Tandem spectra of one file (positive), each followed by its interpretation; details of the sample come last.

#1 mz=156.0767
110.0713  1000 C5H8N3+ histidine immonium / 85.0761  152 / 156.0769  135 C6H10N3O2+ (precursor) / 72.0810  131 / 95.0604  68 C5H7N2+ (CH3NO2 lost) / 83.0605  63 C4H7N2+ (*Cc1cnc[nH]1) / 93.0447  49 C5H5N2+ (CH5NO2 lost)
Result: Level 2: histidine | C6H9N3O2 | [M+H]+ | NC(Cc1cnc[nH]1)C(=O)O. Compound class: Organic acids and derivatives / Carboxylic acids and derivatives. RT = 0.9 min

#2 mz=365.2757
112.1121  1000 C7H14N+ / 84.0809  889 C5H10N+ / 129.1386  688 C7H17N2+ / 365.2761  402 C16H37N4O5+ (precursor) / 291.1909  131 C13H27N2O5+ (C3H10N2 lost) / 127.1230  119 C7H15N2+ / 329.2547  98 C16H33N4O3+ (2 H2O lost) / 227.2233  91 C12H27N4+ / 98.0964  68 C6H12N+ / 203.2230  55 C10H27N4+
239.2227  54 C13H27N4+ / 347.2655  48 C16H35N4O4+ (H2O lost) / 72.0810  45 C4H10N+ / 202.1071  37 / 153.1387  25 / 90.9766  24
Result: Likely formula C16H36N4O5 ([M+H]+, ion C16H37N4O5+). Likely class: Organooxygen compounds. RT = 0.9 min

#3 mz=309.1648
84.0809  1000 C5H10N+ / 225.1236  549 C11H17N2O3+ (CH8O4 lost) / 128.0706  545 C6H10NO2+ / 273.1441  323 C12H21N2O5+ (2 H2O lost) / 130.0863  293 C6H12NO2+ (*CCCCC(N)C(=O)O) / 309.1653  273 C12H25N2O7+ (precursor) / 291.1546  186 C12H23N2O6+ (H2O lost) / 81.0337  119 C5H5O+ / 82.0653  109 C5H8N+ / 110.0601  94 C6H8NO+
96.0445  71 C5H6NO+ / 147.1128  70 C6H15N2O2+ (*NCCCCC(N)C(=O)O) / 111.0441  51 C6H7O2+ / 255.1338  42 C12H19N2O4+ (3 H2O lost) / 180.1019  40 C10H14NO2+ / 86.0966  34 C5H12N+ / 164.1074  30 C10H14NO+ / 212.1283  30 C11H18NO3+ (CH7NO4 lost) / 98.0963  29 C6H12N+ / 86.0600  27
256.1176  26 C12H18NO5+ (2 H2O + NH3 lost) / 208.0963  25 / 176.0918  25 / 194.1175  24 C11H16NO2+ / 142.0859  23 / 177.0951  22 / 80.0496  22 C5H6N+ / 144.0658  20 C6H10NO3+ / 274.1280  20
Result: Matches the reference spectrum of fructosyl-lysine. Formula C12H24N2O7, ion [M+H]+, structure N(CCCCC(N)C(=O)O)CC(=O)C(O)C(O)C(O)CO. (Organic acids and derivatives / Carboxylic acids and derivatives). RT = 0.9 min

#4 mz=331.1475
331.1473  1000 C12H24N2NaO7+ (precursor) / 211.1054  824 C8H16N2NaO3+ / 143.0316  186 C4H8NaO4+ / 169.0947  164 C6H14N2NaO2+ / 150.0527  124 C6H9NNaO2+ / 84.0808  62 C5H10N+ / 295.1264  54 / 241.1015  53 / 166.0839  34 C7H13NNaO2+ / 152.0680  27
193.0950  25 / 205.1029  23 / 191.0771  20 / 194.0784  19 / 223.0927  18 / 229.1037  18 / 112.1121  18 / 313.1353  17 / 195.0335  17 / 70.0654  17
181.0946  17
Result: Likely formula C12H24N2O7 ([M+Na]+, ion C12H24N2NaO7+). RT = 0.9 min.
Candidates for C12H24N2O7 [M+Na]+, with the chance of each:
- NC(CCCCNC(C=O)C(O)C(O)C(O)CO)C(=O)O 0.16
- NC(CCCCNC1OC(CO)C(O)C(O)C1O)C(=O)O 0.08
- NCCCCC(NC(C=O)C(O)C(O)C(O)CO)C(=O)O (in silico) 0.05
- Glucoselysine, NC(CCCCNC1C(O)OC(CO)C(O)C1O)C(=O)O 0.03
- not listed 0.68

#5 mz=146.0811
72.0811  1000 C4H10N+ (C2H2O3 lost) / 146.0812  980 C6H12NO3+ (precursor) / 100.0757  571 C5H10NO+ (CH2O2 lost) / 81.0336  323 C5H5O+ (CH7NO2 lost) / 112.1121  305 / 128.0706  218 C6H10NO2+ (H2O lost) / 83.0493  196 C5H7O+ (CH5NO2 lost) / 110.0601  193 C6H8NO+ (2 H2O lost) / 111.0441  180 C6H7O2+ (H2O + NH3 lost) / 128.0193  158
129.1386  137 / 82.0653  135 C5H8N+ (CH2O2 + H2O lost) / 84.0445  122 C4H6NO+ (C2H6O2 lost) / 129.0546  117 C6H9O3+ (NH3 lost) / 84.0809  111 C5H10N+ (CH2O3 lost) / 98.0601  99 C5H8NO+ (CH4O2 lost) / 80.0497  81 C5H6N+ (CH6O3 lost) / 72.0447  67 C3H6NO+ (C3H6O2 lost) / 75.0919  66 / 100.0244  60
86.0601  53 C4H8NO+ (C2H4O2 lost) / 71.0494  51 C4H7O+ (C2H5NO2 lost) / 105.0032  47 / 118.0348  42 / 85.0285  40 / 86.9928  26 / 74.0603  26 / 70.0654  25 / 110.0087  22
Result: Likely formula C6H11NO3 ([M+H]+, ion C6H12NO3+). RT = 0.9 min

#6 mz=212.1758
212.1758  1000 C11H22N3O+ (precursor) / 141.1023  787 C7H13N2O+ (C4H9N lost) / 72.0810  247 C4H10N+ / 84.0809  54 C5H10N+ / 70.0654  51 C4H8N+ / 155.1179  45 C8H15N2O+ (C3H7N lost) / 110.0713  30 / 166.0980  28 / 124.0756  25 / 123.0914  20
95.0603  19 / 83.0604  18 / 195.1502  17
Result: Likely formula C11H21N3O ([M+H]+, ion C11H22N3O+). RT = 0.9 min

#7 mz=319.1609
319.1611  1000 C12H23N4O6+ (precursor) / 70.0654  367 C4H8N+ / 84.0809  343 C5H10N+ / 204.0981  314 C7H14N3O4+ / 301.1500  303 C12H21N4O5+ (H2O lost) / 129.1022  229 C6H13N2O+ / 116.0706  193 C5H10NO2+ / 175.1191  116 C6H15N4O2+ / 204.1340  113 C8H18N3O3+ / 130.0862  108 C6H12NO2+
186.0876  71 C7H12N3O3+ / 147.1128  68 C6H15N2O2+ / 274.1393  62 C11H20N3O5+ (CH3NO lost) / 302.1339  60 C12H20N3O6+ (NH3 lost) / 158.0925  56 C6H12N3O2+ / 256.1291  53 C11H18N3O4+ (CH5NO2 lost) / 98.0601  43 C5H8NO+ / 112.0869  35 C5H10N3+ / 168.0775  34 C7H10N3O2+ / 115.0864  32 C5H11N2O+
144.0658  27 C6H10NO3+ / 72.0811  26 C4H10N+ / 186.1236  26 C8H16N3O2+ / 98.0350  25 C3H4N3O+ / 112.0509  24 C4H6N3O+ / 114.1024  24 C5H12N3+ / 145.0608  23 C5H9N2O3+ / 130.0973  23 C5H12N3O+ / 257.1595  22 / 283.1402  22 C12H19N4O4+ (2 H2O lost)
97.0285  21 C5H5O2+ / 251.0857  20 / 188.1027  19 C7H14N3O3+ / 150.0667  19 C7H8N3O+ / 90.9768  18 / 148.0342  18
Result: Likely formula C12H22N4O6 ([M+H]+, ion C12H23N4O6+). Likely class: Carboxylic acids and derivatives. RT = 0.9 min.
Candidates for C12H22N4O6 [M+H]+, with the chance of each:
- Imidazolone A, NC(CCCN=C1NC(=O)C(CC(O)C(O)CO)N1)C(=O)O 0.32
- NC1=NC(CC(O)C(O)CO)C(=O)N1CCCC(N)C(=O)O 0.09
- N=C1NC(=O)C(CC(O)C(O)CO)N1CCCC(N)C(=O)O 0.07
- CC1(O)NC(=NCCCC(N)C(=O)O)NC(C)(C(=O)O)C1O 0.04
- not listed 0.48

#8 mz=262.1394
84.0809  1000 C5H10N+ / 262.1393  614 C10H20N3O5+ (precursor) / 129.1022  441 C6H13N2O+ / 130.0863  388 C6H12NO2+ / 147.1128  324 C6H15N2O2+ / 245.1130  250 C10H17N2O5+ (NH3 lost) / 148.0345  78 C3H6N3O4+ / 244.1291  76 C10H18N3O4+ (H2O lost) / 74.0239  67 C2H4NO2+ / 226.1188  66 C10H16N3O3+ (2 H2O lost)
101.1073  60 C5H13N2+ / 198.1237  52 C9H16N3O2+ (CH2O2 + H2O lost) / 70.0655  50 C4H8N+ / 209.0920  47 C10H13N2O3+ (2 H2O + NH3 lost) / 199.1074  41 C9H15N2O3+ (CH5NO2 lost) / 139.0866  41 C7H11N2O+ / 88.0394  36 / 70.0291  32 / 115.0866  30 / 227.1025  29
116.0707  24 / 182.0808  24
Result: Likely formula C10H19N3O5 ([M+H]+, ion C10H20N3O5+). Likely class: Carboxylic acids and derivatives. RT = 1.0 min.
Candidates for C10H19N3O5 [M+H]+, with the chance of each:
- Aspartylysine, NCCCCC(NC(=O)CC(N)C(=O)O)C(=O)O 0.48
- Alpha-Aspartyl-lysine, NCCCCC(NC(=O)C(N)CC(=O)O)C(=O)O 0.03
- not listed 0.49

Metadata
Sample origin: Ampelomyces
Instrument: Q Exactive
Study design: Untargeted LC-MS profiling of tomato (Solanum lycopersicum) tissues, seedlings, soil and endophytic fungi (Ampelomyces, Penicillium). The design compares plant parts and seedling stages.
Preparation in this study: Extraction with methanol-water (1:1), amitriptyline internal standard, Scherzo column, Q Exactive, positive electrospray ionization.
Sample metadata: method: Scherzo column, positive ESI, Q Exactive; extract: methanol-water (1:1); time: 1 month; material: fungal Filtrate
Data set: Tomato Endophyte Positive Mode
Keywords: Tomato, Endophyte
MassIVE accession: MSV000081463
